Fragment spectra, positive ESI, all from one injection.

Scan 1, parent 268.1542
109.0524=1088 C6H7NO+• / 120.0809=3506 C8H10N+ / 122.0966=591 C8H12N+ / 124.0759=4785 C7H10NO+ / 134.0965=773 C9H12N+ /
146.0966=2416 C10H12N+ / 164.1072=2448 C10H14NO+ / 176.1072=985 C11H14NO+ (loss of C3H8O3) / 182.1178=535 C10H16NO2+ (loss of C4H6O2) / 194.1178=1425 C11H16NO2+ (loss of C3H6O2) /
220.1337=546 C13H18NO2+ (loss of CH4O2) / 232.1336=575 C14H18NO2+ (loss of 2 H2O) / 250.1439=1829 C14H20NO3+ (loss of H2O) / 268.1545=10000 C14H22NO4+ precursor
Assignment: The ion is C14H22NO4+. tR 1.7 min.

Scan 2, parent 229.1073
109.0648=2131 C7H9O+ / 141.0910=10000 C8H13O2+ (loss of C3H4O3) / 169.0860=1080 C9H13O3+ (loss of C2H4O2)
Assignment: C11H17O5+; most likely C11H16O5 as [M+H]+. No structure assigned. tR 1.7 min.

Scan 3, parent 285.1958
105.0336=569 C7H5O+ / 107.0730=732 / 120.0809=682 C8H10N+ / 122.0965=6919 C8H12N+ / 134.0967=638 C9H12N+ /
148.1122=826 C10H14N+ / 150.0915=6152 C9H12NO+ / 165.1024=10000 C9H13N2O+ / 270.1363=1731
Assignment: C18H25N2O+; most likely C18H24N2O as [M+H]+. No structure assigned. tR 1.6 min.

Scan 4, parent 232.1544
95.0856=2668 C7H11+ / 99.0805=626 C6H11O+ / 123.0805=2066 C8H11O+ / 132.0808=423 C9H10N+ / 140.1071=1239 C8H14NO+ (loss of C3H8O3) /
155.1068=6348 C9H15O2+ (loss of C2H7NO2) / 158.0967=473 / 168.1021=1887 C9H14NO2+ (loss of C2H8O2) / 171.1044=604 / 183.1019=871 C10H15O3+ (loss of CH7NO) /
215.1282=10000 C11H19O4+ (loss of NH3) / 232.1541=1224 C11H22NO4+ precursor
Assignment: The ion is C11H22NO4+. tR 1.8 min.

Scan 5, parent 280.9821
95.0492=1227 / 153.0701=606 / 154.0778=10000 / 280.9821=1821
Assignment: No annotation. tR 1.9 min.

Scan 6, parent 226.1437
120.0807=1896 C8H10N+ / 132.0807=583 C9H10N+ (loss of C3H10O3) / 134.0963=3728 C9H12N+ (loss of C3H8O3) / 145.0885=448 / 146.0963=792 C10H12N+ (loss of C2H8O3) /
151.0992=1826 C9H13NO+• / 152.1069=3323 C9H14NO+ (loss of C3H6O2) / 163.0992=497 / 164.1070=6753 C10H14NO+ (loss of C2H6O2) / 172.1119=688 C12H14N+ (loss of 3 H2O) /
178.1226=685 C11H16NO+ (loss of CH4O2) / 190.1225=1987 C12H16NO+ (loss of 2 H2O) / 208.1331=3198 C12H18NO2+ (loss of H2O) / 226.1438=10000 C12H20NO3+ precursor
Assignment: C12H20NO3+; most likely C12H19NO3 as [M+H]+. No structure assigned. Class: Benzene and substituted derivatives. tR 1.2 min.

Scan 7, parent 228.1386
105.0699=2358 C8H9+ / 136.0758=576 C8H10NO+ (loss of C7H8) / 213.1149=8452 C14H15NO+• / 228.1385=10000 C15H18NO+ precursor
Assignment: Best ion formula, uncertain: C15H18NO+. tR 2.0 min.

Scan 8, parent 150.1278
105.9630=1205 / 132.0808=355 / 134.0601=132 / 134.0963=146 C9H12N+ (loss of CH4) / 135.0679=767 /
135.1042=3140 C9H13N+• / 150.1277=10000 C10H16N+ precursor
Assignment: The ion is C10H16N+. tR 1.0 min.

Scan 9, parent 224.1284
120.0809=3083 C8H10N+ / 134.0965=10000 C9H12N+ (loss of C3H6O3) / 158.0966=471 C11H12N+ (loss of CH6O3) / 224.1284=2603 C12H18NO3+ precursor
Assignment: The ion is C12H18NO3+. tR 1.9 min.

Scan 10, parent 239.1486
89.0598=10000 C4H9O2+ / 91.0542=859 C7H7+ / 92.0575=897 / 133.0859=4487 C6H13O3+ / 146.0811=451 /
147.0845=436 / 177.1121=487 C8H17O4+ (loss of C2H6O2) / 239.1478=3572 C10H23O6+ precursor
Assignment: The ion is C10H23O6+. Class: Organooxygen compounds. May be an in-source fragment. tR 1.0 min.

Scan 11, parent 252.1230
102.0913=5294 C5H12NO+ / 105.0335=10000 C7H5O+ / 130.0863=1953 C6H12NO2+ / 134.0964=2592 C9H12N+ / 135.1043=9254 C9H13N+• /
136.1120=1688 C9H14N+ / 192.1382=825 / 207.0652=2014 C11H11O4+ (loss of C2H7N) / 252.1232=8878 C13H18NO4+ precursor
Assignment: Best ion formula, uncertain: C13H18NO4+. tR 1.3 min.

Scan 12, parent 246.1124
186.1125=1000 / 200.1070=3818 C13H14NO+ (loss of CH2O2) / 202.0862=182 C12H12NO2+ (loss of C2H4O) / 246.1125=10000 C14H16NO3+ precursor
Assignment: The ion is C14H16NO3+. tR 1.1 min.

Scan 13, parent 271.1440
94.0652=382 C6H8N+ / 123.0679=344 / 134.0600=561 C8H8NO+ / 148.0757=307 C9H10NO+ / 149.0836=862 C9H11NO+• /
200.1071=362 C13H14NO+ (loss of C3H5NO) / 211.0992=172 / 212.1071=1503 C14H14NO+ (loss of C2H5NO) / 224.1071=254 C15H14NO+ (loss of CH5NO) / 230.1177=1639 C14H16NO2+ (loss of C2H3N) /
242.1176=3850 C15H16NO2+ (loss of CH3N) / 253.1336=692 C16H17N2O+ (loss of H2O) / 271.1440=10000 C16H19N2O2+ precursor
Assignment: The ion is C16H19N2O2+. tR 1.8 min.

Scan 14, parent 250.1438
81.0337=348 C5H5O+ / 97.0649=324 C6H9O+ / 99.0998=257 / 113.0597=6030 C6H9O2+ / 120.0808=709 C8H10N+ /
146.0966=416 C10H12N+ / 150.0915=1027 C9H12NO+ / 155.0703=311 C8H11O3+ (loss of C6H9N) / 172.1121=477 C12H14N+ (loss of C2H6O3) / 190.0865=245 C11H12NO2+ (loss of C3H8O) /
190.1227=825 C12H16NO+ (loss of C2H4O2) / 232.1334=1559 C14H18NO2+ (loss of H2O) / 250.1439=10000 C14H20NO3+ precursor
Assignment: The ion is C14H20NO3+. tR 1.9 min.

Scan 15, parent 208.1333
118.0650=284 C8H8N+ (loss of C4H10O2) / 119.0728=250 / 131.0729=206 / 132.0807=433 C9H10N+ (loss of C3H8O2) / 133.0885=357 /
134.0963=1242 C9H12N+ (loss of C3H6O2) / 146.0963=558 C10H12N+ (loss of C2H6O2) / 148.1119=235 C10H14N+ (loss of C2H4O2) / 152.1069=236 C9H14NO+ (loss of C3H4O) / 160.1120=615 C11H14N+ (loss of CH4O2) /
162.0913=308 C10H12NO+ (loss of C2H6O) / 172.1119=270 C12H14N+ (loss of 2 H2O) / 190.1225=3345 C12H16NO+ (loss of H2O) / 208.1330=10000 C12H18NO2+ precursor
Assignment: The ion is C12H18NO2+. tR 1.8 min.

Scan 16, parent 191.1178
105.9630=2274 / 117.0573=855 / 120.0808=10000 C8H10N+ (loss of C3H5NO) / 132.0808=7402 C9H10N+ (loss of C2H5NO) / 134.0964=2278 C9H12N+ (loss of C2H3NO) /
148.0757=5273 C9H10NO+ (loss of C2H5N) / 149.9528=610 / 150.0914=1533 C9H12NO+ (loss of C2H3N) / 163.1230=2637 C10H15N2+ (loss of CO) / 167.9635=594 /
191.1178=4192 C11H15N2O+ precursor
Assignment: The ion is C11H15N2O+. tR 1.0 min.

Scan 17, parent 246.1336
84.0445=2197 / 109.0649=1197 C7H9O+ / 113.0597=451 C6H9O2+ / 126.0550=583 / 141.0910=10000 C8H13O2+ /
144.0656=801 / 154.0500=1057 / 169.0861=6147 C9H13O3+ (loss of C2H7NO2) / 172.0607=614 C7H10NO4+ (loss of C4H10O) / 186.0762=1222 C8H12NO4+ (loss of C3H8O) /
201.1122=3445 C10H17O4+ (loss of CH3NO) / 229.1073=515 C11H17O5+ (loss of NH3)
Assignment: The ion is C11H20NO5+. tR 1.6 min.

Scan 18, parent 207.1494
86.0965=2156 C5H12N+ / 105.0336=10000 C7H5O+ / 134.0600=654 C8H8NO+ (loss of C4H11N) / 166.1228=588 C10H16NO+ (loss of C2H3N) / 190.1227=4177 C12H16NO+ (loss of NH3) /
207.1492=5693 C12H19N2O+ precursor
Assignment: C12H19N2O+; most likely C12H18N2O as [M+H]+. No structure assigned. Class: Benzene and substituted derivatives. tR 1.2 min.
Chance of each structure for C12H18N2O [M+H]+: N-(5-aminopentyl)benzamide, NCCCCCNC(=O)c1ccccc1 (0.08); CNCCCCN=C(O)c1ccccc1 (in silico) (0.03); none of these (0.89)

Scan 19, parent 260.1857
95.0855=2457 C7H11+ / 99.0804=617 C6H11O+ / 123.0804=2178 C8H11O+ / 155.1067=6006 C9H15O2+ / 183.1016=941 C10H15O3+ (loss of C3H11NO) /
215.1280=10000 C11H19O4+ (loss of C2H7N) / 228.1593=936 C12H22NO3+ (loss of CH4O) / 260.1856=8271 C13H26NO4+ precursor
Assignment: The ion is C13H26NO4+. Class: Fatty Acyls. tR 1.9 min.

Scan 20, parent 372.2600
89.0599=9775 C4H9O2+ / 133.0861=10000 C6H13O3+ / 177.1124=2856 C8H17O4+ / 221.1389=496 / 239.1494=698 C10H23O6+ /
283.1751=610 C12H27O7+ (loss of C4H11NO) / 327.2016=8286 C14H31O8+ (loss of C2H7N) / 372.2609=1074 C16H38NO8+ precursor
Assignment: C16H38NO8+; most likely C16H34O8 as [M+NH4]+. No structure assigned. Class: Organooxygen compounds. tR 1.7 min.
Chance of each structure for C16H34O8 [M+NH4]+: CCOCCOCCOCCOCCOCCOCCOCCO (0.20); none of these (0.80)

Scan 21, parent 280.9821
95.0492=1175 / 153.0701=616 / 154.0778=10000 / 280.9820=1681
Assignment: Not annotated. tR 1.7 min.

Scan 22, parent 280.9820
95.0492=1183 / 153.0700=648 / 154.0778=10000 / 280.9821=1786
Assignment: No confident match or formula. tR 1.8 min.

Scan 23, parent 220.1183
97.0649=2981 C6H9O+ / 125.0598=3445 C7H9O2+ (loss of C2H9NO3) / 143.0704=10000 C7H11O3+ (loss of C2H7NO2) / 157.0863=753 C8H13O3+ (loss of CH5NO2) / 171.0654=9956 C8H11O4+ (loss of CH7NO) /
172.1122=612 / 203.0915=6426 C9H15O5+ (loss of NH3)
Assignment: C9H18NO5+; most likely C9H14O5 as [M+NH4]+. No structure assigned. tR 1.7 min.

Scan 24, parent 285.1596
105.0336=765 C7H5O+ / 107.0730=849 / 120.0808=775 C8H10N+ / 122.0965=7368 C8H12N+ / 134.0968=790 C9H12N+ /
148.1122=1018 C10H14N+ / 150.0915=6558 C9H12NO+ / 165.1024=10000 C9H13N2O+ / 270.1363=1855 C16H18N2O2+• / 285.1598=7700 C17H21N2O2+ precursor
Assignment: The ion is C17H21N2O2+. tR 1.6 min.
Chance of each structure for C17H20N2O2 [M+H]+: 3-(dimethylamino)-N-[(1S)-2-hydroxy-1-phenylethyl]benzamide, CN(C)c1cccc(C(=O)NC(CO)c2ccccc2)c1 (0.32); none of these (0.68)

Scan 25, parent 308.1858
105.0336=876 C7H5O+ / 127.0754=1110 C7H11O2+ / 144.0658=1036 C6H10NO3+ / 146.0966=3638 C10H12N+ / 151.0994=1335 C9H13NO+• /
169.0861=1172 C9H13O3+ / 212.1436=1395 C15H18N+ (loss of C2H8O4) / 230.1541=1642 C15H20NO+ (loss of C2H6O3) / 258.1489=1277 C16H20NO2+ (loss of CH6O2) / 272.1645=841 C17H22NO2+ (loss of 2 H2O) /
276.1595=891 C16H22NO3+ (loss of CH4O) / 280.1388=1160 / 290.1752=6211 C17H24NO3+ (loss of H2O) / 308.1850=10000 C17H26NO4+ precursor
Assignment: C17H26NO4+; most likely C17H25NO4 as [M+H]+. No structure assigned. tR 1.7 min.

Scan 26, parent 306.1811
87.0442=3137 C4H7O2+ / 89.0598=2268 / 120.0809=9062 C8H10N+ / 126.0551=8569 C6H8NO2+ / 128.0707=2499 C6H10NO2+ /
134.0965=10000 C9H12N+ / 142.0500=1974 C6H8NO3+ / 169.0976=3374 C8H13N2O2+ / 175.0966=2222 / 200.0919=3406 /
202.0864=6660 C12H12NO2+ / 215.1181=2561 C13H15N2O+ (loss of C3H9NO2) / 245.1284=2683 C14H17N2O2+ (loss of C2H7NO) / 288.1708=2766 C16H22N3O2+ (loss of H2O)
Assignment: Best ion formula, uncertain: C16H24N3O3+. tR 1.9 min.

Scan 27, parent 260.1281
129.0699=178 C10H9+ / 139.0754=94 C8H11O2+ / 144.0809=106 C10H10N+ / 156.0810=1318 C11H10N+ / 158.0966=511 C11H12N+ /
172.0758=1438 C11H10NO+ (loss of C4H8O2) / 174.0914=375 C11H12NO+ (loss of C4H6O2) / 199.0966=82 / 200.1071=1365 C13H14NO+ (loss of C2H4O2) / 201.1148=69 /
212.1070=78 C14H14NO+ (loss of CH4O2) / 214.1230=65 C14H16NO+ (loss of CH2O2) / 242.1182=106 C15H16NO2+ (loss of H2O) / 260.1281=10000 C15H18NO3+ precursor
Assignment: The ion is C15H18NO3+. tR 1.6 min.

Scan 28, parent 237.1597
86.0965=460 C5H12N+ / 118.0863=2197 C5H12NO2+ / 120.0808=10000 C8H10N+ / 130.0863=1812 C6H12NO2+ / 237.1598=2312 C13H21N2O2+ precursor
Assignment: The ion is C13H21N2O2+. Class: Carboxylic acids and derivatives. tR 1.2 min.

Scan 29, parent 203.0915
79.0545=503 C6H7+ / 97.0649=7788 C6H9O+ / 125.0598=4001 C7H9O2+ (loss of C2H6O3) / 143.0704=10000 C7H11O3+ (loss of C2H4O2) / 157.0862=1318 C8H13O3+ (loss of CH2O2) /
171.0653=1783 C8H11O4+ (loss of CH4O) / 185.1073=1138
Assignment: The ion is C9H15O5+. Co-elutes with scan 23, which gives this ion as a fragment: possibly formed in the source. tR 1.7 min.

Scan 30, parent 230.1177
144.0809=403 C10H10N+ (loss of C4H6O2) / 158.0966=1823 C11H12N+ (loss of C3H4O2) / 159.1044=374 / 160.1122=1766 C11H14N+ (loss of C3H2O2) / 170.1177=1896 /
172.0757=334 C11H10NO+ (loss of C3H6O) / 174.0914=223 C11H12NO+ (loss of C3H4O) / 185.0599=225 C12H9O2+ (loss of C2H7N) / 188.1071=216 C12H14NO+ (loss of C2H2O) / 198.1125=2244 /
200.1070=262 C13H14NO+ (loss of CH2O) / 202.0863=3818 C12H12NO2+ (loss of C2H4) / 212.1073=523 C14H14NO+ (loss of H2O) / 230.1178=10000 C14H16NO2+ precursor
Assignment: The ion is C14H16NO2+. tR 1.9 min.

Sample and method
Organism: Homo sapiens
Mass spectrometer: Q Exactive
Study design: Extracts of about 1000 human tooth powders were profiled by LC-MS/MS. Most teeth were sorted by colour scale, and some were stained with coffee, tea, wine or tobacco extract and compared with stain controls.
Clinical group: no disease reported
Material: tooth powder
Extract: methanol-water (1:1)
Method: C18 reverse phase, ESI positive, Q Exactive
Title: phase2 1000 teeth
Keywords: Teeth, Stains
MassIVE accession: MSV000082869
